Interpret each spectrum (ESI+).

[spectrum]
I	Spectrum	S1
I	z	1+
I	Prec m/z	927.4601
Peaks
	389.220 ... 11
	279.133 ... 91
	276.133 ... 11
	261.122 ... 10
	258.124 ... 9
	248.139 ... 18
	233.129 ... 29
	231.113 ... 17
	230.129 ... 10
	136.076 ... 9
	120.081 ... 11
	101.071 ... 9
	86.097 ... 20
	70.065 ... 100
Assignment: The ion is C48H63N8O11+. Confidence 0.94. Eluted at 3.6 min.
Peaks: 389.220 = C21H25N8+; 279.133 = C14H19N2O4+; 258.124 = C14H16N3O2+; 248.139 = C13H18N3O2+; 233.129 = C13H17N2O2+; 231.113 = C13H15N2O2+; 230.129 = C13H16N3O+; 136.076 = C8H10NO+; 120.081 = C8H10N+; 101.071 = C4H9N2O+; 86.097 = C5H12N+; 70.065 = C4H8N+

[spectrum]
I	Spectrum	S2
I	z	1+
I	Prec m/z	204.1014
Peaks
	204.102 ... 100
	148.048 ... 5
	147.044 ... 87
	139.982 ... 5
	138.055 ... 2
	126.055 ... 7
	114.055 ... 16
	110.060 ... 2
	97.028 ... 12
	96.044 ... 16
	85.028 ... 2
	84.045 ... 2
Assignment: The ion is C12H14NO2+. Confidence 0.99. Eluted at 3.0 min.
Peaks: 204.102 = precursor; 147.044 = C9H7O2+ (loss of C3H7N); 126.055 = C6H8NO2+ (loss of C6H6); 114.055 = C5H8NO2+ (loss of C7H6); 97.028 = C5H5O2+; 96.044 = C5H6NO+

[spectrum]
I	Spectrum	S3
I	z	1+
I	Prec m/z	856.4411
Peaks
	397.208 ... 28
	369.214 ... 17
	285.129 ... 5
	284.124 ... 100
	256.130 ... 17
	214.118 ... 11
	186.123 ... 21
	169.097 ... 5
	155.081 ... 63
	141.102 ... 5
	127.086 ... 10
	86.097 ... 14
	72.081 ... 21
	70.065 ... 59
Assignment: Likely formula C37H61N9O14 ([M+H]+, ion C37H62N9O14+). Class: Carboxylic acids and derivatives. Confidence 0.96. Eluted at 2.7 min.
Peaks: 284.124 = C12H18N3O5+; 214.118 = C9H16N3O3+; 186.123 = C8H16N3O2+; 169.097 = C8H13N2O2+; 155.081 = C7H11N2O2+; 141.102 = C7H13N2O+; 127.086 = C6H11N2O+; 86.097 = C5H12N+; 72.081 = C4H10N+; 70.065 = C4H8N+

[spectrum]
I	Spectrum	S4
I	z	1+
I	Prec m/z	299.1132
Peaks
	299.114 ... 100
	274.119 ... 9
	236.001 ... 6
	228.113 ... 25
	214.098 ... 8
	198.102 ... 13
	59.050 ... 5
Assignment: The ion is C15H15N4O3+. Another ion of the same compound would help confirm this. Confidence 0.94. Eluted at 3.0 min.
Peaks: 299.114 = precursor; 228.113 = C13H14N3O+ (loss of C2HNO2); 198.102 = C12H12N3+; 59.050 = C3H7O+

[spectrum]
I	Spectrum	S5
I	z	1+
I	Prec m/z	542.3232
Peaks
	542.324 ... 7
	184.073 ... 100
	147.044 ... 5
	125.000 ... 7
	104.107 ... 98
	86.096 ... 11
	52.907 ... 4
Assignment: LPC 20:5, C28H48NO7P, [M+H]+; lysophosphatidylcholine by its class-specific fragments. The chain is known only by its carbons and double bonds. Eluted at 5.7 min.
Peaks: 542.324 = precursor; 184.073 = C5H15NO4P+; 147.044 = C9H7O2+; 125.000 = C2H6O4P+; 104.107 = C5H14NO+; 86.096 = C5H12N+

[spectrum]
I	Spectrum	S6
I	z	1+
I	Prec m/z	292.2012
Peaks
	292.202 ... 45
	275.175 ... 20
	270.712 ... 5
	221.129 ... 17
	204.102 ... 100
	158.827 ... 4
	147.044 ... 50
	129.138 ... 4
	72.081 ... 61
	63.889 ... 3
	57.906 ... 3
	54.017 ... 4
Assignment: The ion is C16H26N3O2+. Confidence 1.00. Eluted at 2.8 min.
Peaks: 292.202 = precursor; 275.175 = C16H23N2O2+ (loss of NH3); 221.129 = C12H17N2O2+ (loss of C4H9N); 204.102 = C12H14NO2+ (loss of C4H12N2); 147.044 = C9H7O2+; 129.138 = C7H17N2+; 72.081 = C4H10N+

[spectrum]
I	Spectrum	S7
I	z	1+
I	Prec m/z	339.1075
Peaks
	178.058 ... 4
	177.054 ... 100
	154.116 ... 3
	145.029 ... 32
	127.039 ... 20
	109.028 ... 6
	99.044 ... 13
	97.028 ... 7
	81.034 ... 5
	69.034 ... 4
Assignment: The ion is C16H19O8+. Confidence 0.98. Eluted at 2.5 min.
Peaks: 177.054 = C10H9O3+; 145.029 = C9H5O2+; 127.039 = C6H7O3+; 109.028 = C6H5O2+; 99.044 = C5H7O2+; 97.028 = C5H5O2+; 81.034 = C5H5O+

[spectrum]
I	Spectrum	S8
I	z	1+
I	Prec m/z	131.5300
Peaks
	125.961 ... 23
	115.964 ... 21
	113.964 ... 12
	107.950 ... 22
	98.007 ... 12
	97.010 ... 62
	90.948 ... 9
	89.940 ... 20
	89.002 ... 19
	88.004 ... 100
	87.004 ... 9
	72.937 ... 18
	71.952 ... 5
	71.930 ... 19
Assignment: No annotation. Eluted at 4.7 min.

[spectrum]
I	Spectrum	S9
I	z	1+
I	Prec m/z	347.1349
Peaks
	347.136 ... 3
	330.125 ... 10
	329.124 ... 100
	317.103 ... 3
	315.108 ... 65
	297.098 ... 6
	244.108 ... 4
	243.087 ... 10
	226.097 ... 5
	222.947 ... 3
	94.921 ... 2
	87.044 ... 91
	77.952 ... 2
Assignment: Likely formula C16H18N4O5 ([M+H]+, ion C16H19N4O5+). Confidence 0.91. Eluted at 2.8 min.
Peaks: 347.136 = precursor; 329.124 = C16H17N4O4+ (loss of H2O); 315.108 = C15H15N4O4+ (loss of CH4O); 297.098 = C15H13N4O3+ (loss of CH6O2); 244.108 = C13H14N3O2+; 243.087 = C12H11N4O2+; 226.097 = C13H12N3O+; 87.044 = C4H7O2+

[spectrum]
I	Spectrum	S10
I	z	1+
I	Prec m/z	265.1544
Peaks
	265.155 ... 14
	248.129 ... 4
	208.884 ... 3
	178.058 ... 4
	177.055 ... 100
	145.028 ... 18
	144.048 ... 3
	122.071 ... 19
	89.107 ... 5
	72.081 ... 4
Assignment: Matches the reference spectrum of Feruloylputrescine. Formula C14H20N2O3, ion [M+H]+, structure COc1cc(C=CC(=O)NCCCCN)ccc1O. Compound class: Phenylpropanoids and polyketides > Cinnamic acids and derivatives. Eluted at 1.8 min.
Peaks: 265.155 = precursor; 177.055 = C10H9O3+ feruloyl acylium; 145.028 = C9H5O2+; 89.107 = C4H13N2+; 72.081 = C4H10N+

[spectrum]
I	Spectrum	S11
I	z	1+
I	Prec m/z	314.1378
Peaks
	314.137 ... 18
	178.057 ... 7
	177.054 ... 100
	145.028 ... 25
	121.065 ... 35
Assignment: The ion is C18H20NO4+. Class: Phenols. Confidence 1.00. Eluted at 3.5 min.
Peaks: 314.137 = precursor; 177.054 = C10H9O3+; 145.028 = C9H5O2+; 121.065 = C8H9O+

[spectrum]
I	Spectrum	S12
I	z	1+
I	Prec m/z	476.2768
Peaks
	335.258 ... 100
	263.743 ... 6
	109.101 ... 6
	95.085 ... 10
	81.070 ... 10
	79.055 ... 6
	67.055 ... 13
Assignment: Fragments are those of a lysophosphatidylethanolamine. Mass fits LPE 18:3, C23H42NO7P, as [M+H]+. Double-bond position and branching are not determined. Eluted at 5.6 min.
Peaks: 335.258 = C21H35O3+; 109.101 = C8H13+; 95.085 = C7H11+; 81.070 = C6H9+; 79.055 = C6H7+; 67.055 = C5H7+

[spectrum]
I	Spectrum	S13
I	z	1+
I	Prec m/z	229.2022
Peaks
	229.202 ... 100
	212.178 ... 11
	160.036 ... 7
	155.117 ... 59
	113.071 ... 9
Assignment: Likely formula C11H24N4O ([M+H]+, ion C11H25N4O+). Confidence 0.91. Eluted at 2.6 min.
Candidates for C11H24N4O [M+H]+, with the chance of each: 0.15 NCCCNCCCCN1CCCNC1=O (in silico); 0.03 N-(3-aminopropyl)-N'-(3-isocyanatopropyl)butane-1,4-diamine, NCCCNCCCCNCCCN=C=O; 0.82 not listed
Peaks: 229.202 = precursor; 155.117 = C8H15N2O+ (loss of C3H10N2); 113.071 = C5H9N2O+

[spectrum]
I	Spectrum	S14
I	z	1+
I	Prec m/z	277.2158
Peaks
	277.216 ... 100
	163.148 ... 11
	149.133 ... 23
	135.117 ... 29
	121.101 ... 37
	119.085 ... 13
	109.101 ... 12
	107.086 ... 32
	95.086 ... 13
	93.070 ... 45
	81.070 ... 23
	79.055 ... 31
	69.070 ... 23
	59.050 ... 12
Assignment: FA 18:3;O, C18H30O3, [M+H-H2O]+ (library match). Belongs to fatty acid. Eluted at 5.7 min.
Peaks: 277.216 = precursor; 163.148 = C12H19+; 149.133 = C11H17+; 135.117 = C10H15+; 121.101 = C9H13+; 119.085 = C9H11+; 109.101 = C8H13+; 107.086 = C8H11+; 95.086 = C7H11+; 93.070 = C7H9+; 81.070 = C6H9+; 79.055 = C6H7+; 69.070 = C5H9+

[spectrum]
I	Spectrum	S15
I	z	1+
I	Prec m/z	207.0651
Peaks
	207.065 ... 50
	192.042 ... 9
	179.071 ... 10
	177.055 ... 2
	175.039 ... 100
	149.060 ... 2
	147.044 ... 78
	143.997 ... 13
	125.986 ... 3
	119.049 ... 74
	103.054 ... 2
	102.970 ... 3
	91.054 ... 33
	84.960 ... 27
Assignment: [M+H-H2O]+, C11H12O5, C(=O)(O)C=Cc1cc(OC)c(O)c(OC)c1, Sinapic acid [level 2]. Compound class: Phenylpropanoids and polyketides > Cinnamic acids and derivatives. Eluted at 2.6 min.
Peaks: 207.065 = precursor; 179.071 = C10H11O3+ (loss of CO); 175.039 = C10H7O3+ (loss of CH4O); 147.044 = C9H7O2+ coumaroyl acylium; 119.049 = C8H7O+ (loss of C3H4O3); 103.054 = C8H7+; 91.054 = C7H7+ benzyl/tropylium

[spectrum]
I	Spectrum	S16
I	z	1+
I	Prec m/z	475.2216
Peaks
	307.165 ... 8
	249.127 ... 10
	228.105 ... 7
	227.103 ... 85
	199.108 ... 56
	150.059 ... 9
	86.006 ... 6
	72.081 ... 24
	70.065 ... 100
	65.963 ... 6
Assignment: Likely formula C20H34N4O7S ([M+H]+, ion C20H35N4O7S+). Class: Polypeptides. Confidence 0.98. Eluted at 4.5 min.
Candidates for C20H34N4O7S [M+H]+, with the chance of each: 0.21 CSCCC(NC(=O)C(NC(=O)C(CCC(=O)O)NC(=O)C1CCCN1)C(C)C)C(=O)O (in silico); 0.79 not listed
Peaks: 307.165 = C16H23N2O4+; 227.103 = C10H15N2O4+; 199.108 = C9H15N2O3+; 150.059 = C5H12NO2S+; 86.006 = C3H4NS+; 72.081 = C4H10N+; 70.065 = C4H8N+

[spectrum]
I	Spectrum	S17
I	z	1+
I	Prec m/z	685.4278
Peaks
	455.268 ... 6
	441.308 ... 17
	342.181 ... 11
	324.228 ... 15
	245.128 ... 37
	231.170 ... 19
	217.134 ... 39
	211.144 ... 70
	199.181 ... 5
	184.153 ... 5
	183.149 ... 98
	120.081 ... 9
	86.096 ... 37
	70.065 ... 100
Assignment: Likely formula C36H56N6O7 ([M+H]+, ion C36H57N6O7+). Class: Polypeptides. Confidence 0.96. Eluted at 3.9 min.
Candidates for C36H56N6O7 [M+H]+, with the chance of each: 0.30 CCC(C)C(NC(=O)C(NC(=O)C1CCCN1C(=O)C(Cc1ccccc1)NC(=O)C1CCCN1)C(C)CC)C(=O)NC(C(=O)O)C(C)C; 0.70 not listed
Peaks: 441.308 = C22H41N4O5+; 342.181 = C19H24N3O3+; 324.228 = C17H30N3O3+; 245.128 = C14H17N2O2+; 231.170 = C11H23N2O3+; 217.134 = C13H17N2O+; 211.144 = C11H19N2O2+; 199.181 = C11H23N2O+; 183.149 = C10H19N2O+; 120.081 = C8H10N+; 86.096 = C5H12N+; 70.065 = C4H8N+

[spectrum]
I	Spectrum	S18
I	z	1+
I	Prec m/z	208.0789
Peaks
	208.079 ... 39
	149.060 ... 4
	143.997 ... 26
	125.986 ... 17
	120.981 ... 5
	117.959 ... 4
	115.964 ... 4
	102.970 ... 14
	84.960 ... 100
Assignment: Unassigned. Eluted at 4.9 min.

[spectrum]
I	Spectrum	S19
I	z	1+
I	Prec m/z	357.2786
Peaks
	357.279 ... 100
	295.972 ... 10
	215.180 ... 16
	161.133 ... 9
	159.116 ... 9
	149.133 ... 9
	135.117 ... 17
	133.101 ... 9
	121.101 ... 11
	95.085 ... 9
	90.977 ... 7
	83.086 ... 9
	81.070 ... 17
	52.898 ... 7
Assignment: The ion is C24H37O2+. Confidence 0.97. Eluted at 5.8 min.
Peaks: 357.279 = precursor; 215.180 = C16H23+; 161.133 = C12H17+; 159.116 = C12H15+; 149.133 = C11H17+; 135.117 = C10H15+; 133.101 = C10H13+; 121.101 = C9H13+; 95.085 = C7H11+; 83.086 = C6H11+; 81.070 = C6H9+

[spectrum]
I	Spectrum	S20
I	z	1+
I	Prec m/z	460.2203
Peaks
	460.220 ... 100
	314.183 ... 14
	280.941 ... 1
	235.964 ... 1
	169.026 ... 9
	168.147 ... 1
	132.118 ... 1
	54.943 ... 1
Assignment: Likely formula C25H31N3O4 ([M+Na]+, ion C25H31N3NaO4+). Confidence 0.94. Eluted at 2.8 min.
Candidates for C25H31N3O4 [M+Na]+, with the chance of each: 0.10 NCCCNCCCCN(C(=O)C=Cc1ccc(O)cc1)C(=O)C=Cc1ccc(O)cc1; 0.04 Dicoumaroyl Spermidine, O=C(C=Cc1ccc(O)cc1)NCCCCNCCCNC(=O)C=Cc1ccc(O)cc1; 0.86 not listed
Peaks: 460.220 = precursor; 314.183 = C16H25N3NaO2+; 169.026 = C9H6NaO2+; 168.147 = C7H19N3Na+

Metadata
MS platform: Q Exactive
Preparation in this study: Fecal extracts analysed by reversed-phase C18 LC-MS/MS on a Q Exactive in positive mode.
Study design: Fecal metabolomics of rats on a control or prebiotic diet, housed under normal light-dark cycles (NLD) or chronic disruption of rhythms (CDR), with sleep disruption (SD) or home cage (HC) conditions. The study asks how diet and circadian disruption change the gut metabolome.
Run type: medium control
Project: ONR Primary - Rat - fecal
Keywords: ONR, Stool, metabolomics, sleep, GNPS
